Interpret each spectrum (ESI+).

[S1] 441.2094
127.087 (999, C6H11N2O+), 244.130 (881, C10H18N3O4+ (C8H11N3O3 lost)), 155.082 (665, C7H11N2O2+), 70.065 (489, C4H8N+), 129.102 (484, C6H13N2O+), 283.177 (444, C13H23N4O3+ (C5H6N2O4 lost)), 186.124 (380, C8H16N3O2+), 380.230 (340), 147.077 (333, C5H11N2O3+), 381.233 (286), 245.133 (245), 284.180 (234), 126.055 (220, C6H8NO2+), 156.085 (211)
Ion C18H29N6O7+, likely [M+H]+ of C18H28N6O7; structure open. Confidence 0.93. RT = 1.6 min.
Structure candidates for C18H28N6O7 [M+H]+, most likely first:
- NC(=O)CCC(NC(=O)C1CCCN1C(=O)C1CCCN1C(=O)CNC(N)=O)C(=O)O (in silico), p=0.17
- none of these, p=0.83

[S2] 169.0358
152.009 (999), 141.041 (940, C4H5N4O2+ (CO lost)), 96.019 (686, C3H2N3O+ (C2H3NO2 lost)), 169.036 (560, precursor), 126.030 (432, C4H4N3O2+ (HNCO lost)), 124.015 (223, C4H2N3O2+ (CH3NO lost)), 98.035 (209, C3H4N3O+ (C2HNO2 lost)), 151.026 (133, C5H3N4O2+ (H2O lost)), 70.040 (112), 69.009 (78, C2HN2O+ (C3H4N2O2 lost)), 123.030 (59, C4H3N4O+ (CH2O2 lost)), 153.012 (50), 142.043 (43), 109.003 (36)
[M+H]+, C5H4N4O3, [nH]1c(=O)[nH]c2c(=O)[nH]c(=O)[nH]c12, Uric acid [level 2]. Class: Organoheterocyclic compounds > Imidazopyrimidines. RT = 0.3 min

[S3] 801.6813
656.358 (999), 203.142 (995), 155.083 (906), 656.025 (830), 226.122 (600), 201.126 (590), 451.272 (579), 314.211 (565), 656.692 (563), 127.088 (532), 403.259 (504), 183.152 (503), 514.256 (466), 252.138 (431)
Unknown. RT = 3.0 min

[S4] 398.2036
127.087 (999, C6H11N2O+), 155.082 (498, C7H11N2O2+), 70.065 (379, C4H8N+), 226.119 (298, C10H16N3O3+ (C7H12N2O3 lost)), 319.162 (258, C12H23N4O6+ (C5H5N lost)), 129.102 (205, C6H13N2O+), 147.113 (188, C6H15N2O2+), 115.087 (175, C5H11N2O+), 198.124 (149, C9H16N3O2+), 130.087 (136, C6H12NO2+), 283.140 (107, C12H19N4O4+ (C5H9NO2 lost)), 301.115 (105, C11H17N4O6+ (C6H11N lost)), 262.140 (105, C10H20N3O5+ (C7H8N2O lost)), 126.055 (100, C6H8NO2+)
Ion C17H28N5O6+, likely [M+H]+ of C17H27N5O6; structure open. Likely class: Polypeptides. Confidence 0.95. RT = 0.4 min.
Structure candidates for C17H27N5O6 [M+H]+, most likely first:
- NCC(=O)N1CCCC1C(=O)N1CCCC1C(=O)NC(CCC(N)=O)C(=O)O (in silico), p=0.17
- CC(NC(=O)C1CCCN1C(=O)CN)C(=O)NCC(=O)N1CCCC1C(=O)O, p=0.08
- none of these, p=0.75

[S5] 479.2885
120.081 (999, C8H10N+), 173.129 (641, C8H17N2O2+), 279.172 (160, C15H23N2O3+), 201.125 (157, C9H17N2O3+), 121.085 (102), 174.131 (95), 110.071 (87, C5H8N3+), 86.097 (74, C5H12N+), 280.175 (47), 233.167 (34), 132.102 (33), 103.054 (27), 202.127 (24), 136.077 (23)
Ion C24H39N4O6+, likely [M+H]+ of C24H38N4O6; structure open. Likely class: Polypeptides. Confidence 0.99. RT = 4.0 min

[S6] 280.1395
262.129 (999, C11H20NO6+ (H2O lost)), 110.071 (470), 142.086 (402, C7H12NO2+ (C4H10O5 lost)), 196.097 (358, C10H14NO3+ (CH8O4 lost)), 84.081 (353, C5H10N+ (C6H12O7 lost)), 169.036 (300), 244.118 (287, C11H18NO5+ (2 H2O lost)), 112.076 (254, C6H10NO+ (C5H12O6 lost)), 130.086 (235, C6H12NO2+ (C5H10O5 lost)), 101.059 (210, C5H9O2+ (C6H13NO5 lost)), 208.098 (183), 136.075 (164, C8H10NO+ (C3H12O6 lost)), 120.080 (158, C8H10N+ (C3H12O7 lost)), 226.108 (125, C11H16NO4+ (3 H2O lost))
Ion C11H22NO7+, likely [M+H]+ of C11H21NO7; structure open. Confidence 0.97. RT = 0.3 min.
Structure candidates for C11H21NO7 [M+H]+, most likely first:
- O=C(O)CCCCNCC(=O)C(O)C(O)C(O)CO, p=0.17
- O=CC(NCCCCC(=O)O)C(O)C(O)C(O)CO, p=0.05
- O=C(O)CCCCNCC1(O)OC(CO)C(O)C1O (in silico), p=0.03
- none of these, p=0.75

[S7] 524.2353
136.076 (999, C8H10NO+), 249.160 (478, C14H21N2O2+), 248.088 (259, C8H14N3O6+), 231.062 (215, C8H11N2O6+), 86.096 (189, C5H12N+), 133.061 (169, C4H9N2O3+), 213.051 (113, C8H9N2O5+), 279.098 (107, C13H15N2O5+), 250.164 (97), 277.154 (89, C15H21N2O3+), 251.103 (89, C12H15N2O4+), 230.077 (88, C8H12N3O5+), 137.079 (82), 392.182 (62, C19H26N3O6+ (C4H8N2O3 lost))
Ion C23H34N5O9+, likely [M+H]+ of C23H33N5O9; structure open. Likely class: Polypeptides. Confidence 1.00. RT = 1.3 min

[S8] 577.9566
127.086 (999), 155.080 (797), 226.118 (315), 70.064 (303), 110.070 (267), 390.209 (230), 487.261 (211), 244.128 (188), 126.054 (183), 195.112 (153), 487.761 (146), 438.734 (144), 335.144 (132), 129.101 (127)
No annotation. RT = 2.5 min

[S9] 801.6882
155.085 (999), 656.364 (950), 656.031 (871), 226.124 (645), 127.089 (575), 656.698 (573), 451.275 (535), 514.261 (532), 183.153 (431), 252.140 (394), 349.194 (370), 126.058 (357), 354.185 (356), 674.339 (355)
No annotation. RT = 3.0 min

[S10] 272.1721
70.065 (999, C4H8N+), 116.071 (866, C5H10NO2+ (C6H12N4O lost)), 175.119 (783, C6H15N4O2+ (C5H7NO lost)), 272.172 (579, precursor), 112.087 (553, C5H10N3+ (C6H12N2O3 lost)), 255.146 (375, C11H19N4O3+ (NH3 lost)), 213.124 (373, C10H17N2O3+ (CH5N3 lost)), 158.092 (291, C6H12N3O2+ (C5H10N2O lost)), 98.060 (242, C5H8NO+ (C6H14N4O2 lost)), 195.113 (208, C10H15N2O2+ (CH7N3O lost)), 196.097 (158), 238.119 (152), 110.071 (110, C5H8N3+ (C6H14N2O3 lost)), 157.108 (99, C6H13N4O+ (C5H9NO2 lost))
Ion formula C11H22N5O3+; adduct and structure open. Likely class: Carboxylic acids and derivatives. Confidence 1.00. RT = 0.3 min

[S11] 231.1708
72.081 (999, C4H10N+ (C7H13NO3 lost)), 86.097 (387, C5H12N+ (C6H11NO3 lost)), 127.086 (247, C6H11N2O+ (C5H12O2 lost)), 70.066 (151, C4H8N+ (C7H15NO3 lost)), 155.081 (85), 116.072 (79), 138.056 (74), 132.105 (64), 167.117 (57, C9H15N2O+ (C2H8O2 lost)), 83.062 (46), 135.025 (40), 110.071 (37), 126.055 (37), 98.061 (34)
Ion C11H23N2O3+, likely [M+H]+ of C11H22N2O3; structure open. Likely class: Carboxylic acids and derivatives. Confidence 0.94. RT = 1.2 min

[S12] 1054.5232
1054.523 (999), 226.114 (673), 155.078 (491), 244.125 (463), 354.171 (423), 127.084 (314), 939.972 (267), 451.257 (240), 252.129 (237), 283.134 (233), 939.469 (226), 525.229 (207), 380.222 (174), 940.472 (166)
No annotation. RT = 2.9 min

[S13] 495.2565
155.082 (999, C7H11N2O2+), 341.182 (827, C15H25N4O5+ (C7H10N2O2 lost)), 127.087 (671, C6H11N2O+), 244.130 (659, C10H18N3O4+), 252.135 (214, C12H18N3O3+), 342.185 (175), 147.077 (125, C5H11N2O3+), 156.085 (98), 495.256 (94, precursor), 195.114 (91, C10H15N2O2+), 70.065 (86, C4H8N+), 245.132 (80), 126.055 (60, C6H8NO2+), 398.204 (53, C17H28N5O6+ (C5H7NO lost))
Ion C22H35N6O7+, likely [M+H]+ of C22H34N6O7; structure open. Likely class: Polypeptides. Confidence 1.00. RT = 0.5 min.
Structure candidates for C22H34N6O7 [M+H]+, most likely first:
- NCC(=O)N1CCCC1C(=O)N1CCCC1C(=O)N1CCCC1C(=O)NC(CCC(N)=O)C(=O)O (in silico), p=0.23
- none of these, p=0.77

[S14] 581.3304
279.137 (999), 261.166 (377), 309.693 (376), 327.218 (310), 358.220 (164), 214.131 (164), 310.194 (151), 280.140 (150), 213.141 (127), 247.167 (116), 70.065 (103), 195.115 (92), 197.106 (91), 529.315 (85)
No annotation. RT = 3.2 min

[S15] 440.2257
440.225 (999, precursor), 173.093 (494, C7H13N2O3+), 268.141 (249, C11H18N5O3+ (C7H12N2O3 lost)), 116.070 (210, C5H10NO2+), 209.093 (127, C10H13N2O3+), 240.145 (115), 127.087 (71, C6H11N2O+), 112.087 (65, C5H10N3+), 343.172 (62, C13H23N6O5+ (C5H7NO lost)), 251.115 (61, C11H15N4O3+ (C7H15N3O3 lost)), 70.065 (57, C4H8N+), 297.167 (50, C12H21N6O3+ (C6H9NO3 lost)), 174.096 (49), 269.143 (45)
Ion C18H30N7O6+, likely [M+H]+ of C18H29N7O6; structure open. Likely class: Polypeptides. Confidence 0.98. RT = 0.7 min.
Structure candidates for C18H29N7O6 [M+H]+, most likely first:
- N=C(N)NCCCC(NC(=O)C1CCC(=O)N1)C(=O)NCC(=O)N1CCCC1C(=O)O (in silico), p=0.21
- none of these, p=0.79

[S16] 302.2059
86.096 (999, C5H12N+), 157.133 (678, C8H17N2O+ (C6H11NO3 lost)), 110.071 (154, C5H8N3+ (C9H20O4 lost)), 70.064 (47, C4H8N+), 118.086 (47, C5H12NO2+ (C9H16N2O2 lost)), 141.099 (43), 87.099 (42), 231.167 (41), 112.086 (41), 129.097 (39), 84.079 (39), 278.075 (30), 103.052 (29), 197.104 (29)
Ion C14H28N3O4+, likely [M+H]+ of C14H27N3O4; structure open. Confidence 0.99. RT = 2.8 min.
Structure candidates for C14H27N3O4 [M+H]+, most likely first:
- Ala-Leu-Val, CC(C)CC(NC(=O)C(C)N)C(=O)NC(C(=O)O)C(C)C, p=0.06
- Ala-Ile-Val, CCC(C)C(NC(=O)C(C)N)C(=O)NC(C(=O)O)C(C)C, p=0.04
- none of these, p=0.90

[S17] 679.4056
348.193 (999), 201.124 (668, C9H17N2O3+), 120.081 (556, C8H10N+), 461.276 (312), 173.129 (310, C8H17N2O2+), 349.196 (223), 261.161 (180, C15H21N2O2+), 303.172 (143, C17H23N2O3+), 233.167 (129), 462.280 (123), 202.126 (110), 199.182 (97, C11H23N2O+), 443.265 (94), 433.286 (86)
Ion C33H55N6O9+, likely [M+H]+ of C33H54N6O9; structure open. Confidence 0.99. RT = 4.2 min

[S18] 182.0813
91.054 (999, C7H7+ benzyl/tropylium), 119.049 (571, C8H7O+ (CH5NO2 lost)), 136.076 (552, C8H10NO+ tyrosine immonium), 95.049 (409, C6H7O+ (piece *c1ccc(O)cc1)), 123.044 (384, C7H7O2+ (C2H5NO lost)), 107.049 (170, C7H7O+ hydroxybenzyl), 118.065 (68, C8H8N+ (CH2O2 + H2O lost)), 147.044 (56, C9H7O2+ (H2O + NH3 lost)), 77.038 (52, C6H5+ phenyl), 92.058 (46), 137.079 (33), 120.053 (32), 109.064 (31, C7H9O+ (piece *Cc1ccc(O)cc1)), 105.045 (28)
C9H11NO3, seen as [M+H]+. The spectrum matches Tyrosine, NC(Cc1ccc(O)cc1)C(=O)O (MSI level 2). RT = 0.4 min

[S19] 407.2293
213.124 (999, C10H17N2O3+ (C10H14N2O2 lost)), 310.176 (453, C15H24N3O4+ (C5H7NO lost)), 126.055 (293, C6H8NO2+), 195.113 (207, C10H15N2O2+), 98.060 (177, C5H8NO+), 407.229 (143, precursor), 167.118 (131, C9H15N2O+), 214.127 (129), 116.071 (106, C5H10NO2+), 70.065 (95, C4H8N+), 311.179 (87), 196.116 (24)
Ion C20H31N4O5+, likely [M+H]+ of C20H30N4O5; structure open. Confidence 0.99. RT = 0.9 min.
Structure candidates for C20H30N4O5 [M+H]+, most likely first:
- O=C(O)C1CCCN1C(=O)C1CCCN1C(=O)C1CCCN1C(=O)C1CCCN1 (in silico), p=0.22
- O=C(OC(=O)C1CCCN1C(=O)C1CCCN1)C1CCCN1C(=O)C1CCCN1, p=0.04
- none of these, p=0.74

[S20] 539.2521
263.140 (999, C14H19N2O3+), 249.125 (215), 264.143 (162), 120.081 (137, C8H10N+), 70.065 (95, C4H8N+), 231.114 (89), 250.129 (38), 204.104 (32), 166.087 (29), 186.092 (28), 217.134 (26), 277.121 (26), 136.077 (24), 265.147 (22)
Ion formula C28H35N4O7+; adduct and structure open. Likely class: Polypeptides. Confidence 0.99. RT = 3.9 min

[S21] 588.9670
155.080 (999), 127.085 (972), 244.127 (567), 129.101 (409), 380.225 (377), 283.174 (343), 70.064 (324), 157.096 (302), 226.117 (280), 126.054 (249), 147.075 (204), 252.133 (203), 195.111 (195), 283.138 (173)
No annotation. RT = 2.5 min

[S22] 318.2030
86.096 (999, C5H12N+), 185.165 (603, C10H21N2O+ (C4H7NO4 lost)), 72.081 (293, C4H10N+), 219.134 (180, C9H19N2O4+ (C5H9NO lost)), 132.102 (107, C6H14NO2+ (C8H14N2O3 lost)), 87.099 (60), 173.128 (59, C8H17N2O2+ (C6H11NO3 lost)), 186.169 (43), 213.160 (29), 201.124 (26), 69.070 (23), 110.071 (22)
Ion C14H28N3O5+, likely [M+H]+ of C14H27N3O5; structure open. Likely class: Polypeptides. Confidence 0.97. RT = 0.7 min.
Structure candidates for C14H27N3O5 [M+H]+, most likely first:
- Val-Ile-Ser, CCC(C)C(NC(=O)C(N)C(C)C)C(=O)NC(CO)C(=O)O, p=0.13
- Val-Leu-Ser, CC(C)CC(NC(=O)C(N)C(C)C)C(=O)NC(CO)C(=O)O, p=0.06
- Ile-Val-Ser, CCC(C)C(N)C(=O)NC(C(=O)NC(CO)C(=O)O)C(C)C, p=0.06
- Leu-Val-Ser, CC(C)CC(N)C(=O)NC(C(=O)NC(CO)C(=O)O)C(C)C, p=0.03
- none of these, p=0.72

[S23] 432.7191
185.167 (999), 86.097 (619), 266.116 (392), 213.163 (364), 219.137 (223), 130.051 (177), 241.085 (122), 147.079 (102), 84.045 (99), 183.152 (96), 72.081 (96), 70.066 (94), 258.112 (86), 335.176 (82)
Unassigned. RT = 3.0 min

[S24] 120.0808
103.054 (999, C8H7+ (NH3 lost)), 77.038 (632, C6H5+ (C2H5N lost)), 91.055 (454, C7H7+ (CH3N lost)), 104.058 (126), 102.048 (115), 105.043 (86), 120.080 (77, precursor), 95.049 (72), 65.040 (58, C5H5+ (C3H5N lost)), 93.070 (46, C7H9+ (HCN lost)), 92.055 (43), 107.074 (38), 118.063 (36)
Ion formula C8H10N+; adduct and structure open. Confidence 1.00. RT = 0.6 min

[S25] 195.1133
98.060 (999, C5H8NO+ (C5H7NO lost)), 195.113 (485, precursor), 70.065 (249, C4H8N+ (C6H7NO2 lost)), 138.067 (188, C8H10O2+•), 107.048 (74), 110.072 (69), 135.045 (64, C8H7O2+ (C2H8N2 lost)), 99.064 (49), 123.042 (30), 193.098 (27), 151.124 (20)
Ion formula C10H15N2O2+; adduct and structure open. Confidence 1.00. RT = 1.4 min

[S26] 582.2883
213.123 (999, C10H17N2O3+), 310.176 (900, C15H24N3O4+), 155.082 (471, C7H11N2O2+), 367.198 (458), 311.135 (276), 127.087 (254, C6H11N2O+), 582.289 (241), 273.120 (219, C10H17N4O5+), 252.135 (213, C12H18N3O3+), 467.225 (190, C20H31N6O7+ (C5H9NO2 lost)), 216.098 (173, C8H14N3O4+), 353.146 (158, C15H21N4O6+), 311.180 (155), 370.174 (129)
Ion C25H40N7O9+, likely [M+H]+ of C25H39N7O9; structure open. Confidence 0.94. RT = 0.9 min.
Structure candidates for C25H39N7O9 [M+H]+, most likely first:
- NC(=O)CCC(NC(=O)C(N)CO)C(=O)NCC(=O)N1CCCC1C(=O)N1CCCC1C(=O)N1CCCC1C(=O)O (in silico), p=0.22
- none of these, p=0.78

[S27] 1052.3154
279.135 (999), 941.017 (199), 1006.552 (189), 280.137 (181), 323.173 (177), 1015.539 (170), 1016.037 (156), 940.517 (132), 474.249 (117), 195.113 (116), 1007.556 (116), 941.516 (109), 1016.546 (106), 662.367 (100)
Not annotated. RT = 4.3 min

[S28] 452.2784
311.259 (999, C19H35O3+ (C2H8NO4P lost)), 312.261 (283), 280.266 (159), 155.011 (82, C3H8O5P+), 121.102 (65, C9H13+), 95.085 (53, C7H11+), 135.116 (37), 281.265 (35), 313.266 (33), 237.224 (30), 219.210 (22), 142.025 (20), 97.100 (20)
[M+H]+ of LPE 16:1, C21H42NO7P (rule-based lipid annotation). RT = 6.1 min

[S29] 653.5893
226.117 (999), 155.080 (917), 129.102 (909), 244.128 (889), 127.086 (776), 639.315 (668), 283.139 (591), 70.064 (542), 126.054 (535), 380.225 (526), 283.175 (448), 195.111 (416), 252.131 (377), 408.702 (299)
No annotation. RT = 2.7 min

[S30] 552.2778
155.082 (999, C7H11N2O2+), 398.204 (970, C17H28N5O6+ (C7H10N2O2 lost)), 127.087 (543, C6H11N2O+), 301.151 (402, C12H21N4O5+), 252.135 (277, C12H18N3O3+), 552.278 (219, precursor), 399.207 (211), 226.119 (108, C10H16N3O3+), 156.084 (92), 204.098 (80, C7H14N3O4+), 195.113 (77, C10H15N2O2+), 70.065 (68, C4H8N+), 495.257 (62, C22H35N6O7+ (C2H3NO lost)), 302.154 (59)
Ion C24H38N7O8+, likely [M+H]+ of C24H37N7O8; structure open. Likely class: Polypeptides. Confidence 0.98. RT = 0.5 min.
Structure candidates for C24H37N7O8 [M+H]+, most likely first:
- NCC(=O)N1CCCC1C(=O)N1CCCC1C(=O)N1CCCC1C(=O)NC(CCC(N)=O)C(=O)NCC(=O)O (in silico), p=0.22
- none of these, p=0.78

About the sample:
Organism or sample type: Homo sapiens
Instrument: maXis
Preparation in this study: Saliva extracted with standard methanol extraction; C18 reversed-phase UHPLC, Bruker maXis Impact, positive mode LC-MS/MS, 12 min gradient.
Material: saliva
Time: time point 5
Extract: methanol
Dataset: SEED - Saliva Metabolomics
Keywords: SEED, Saliva
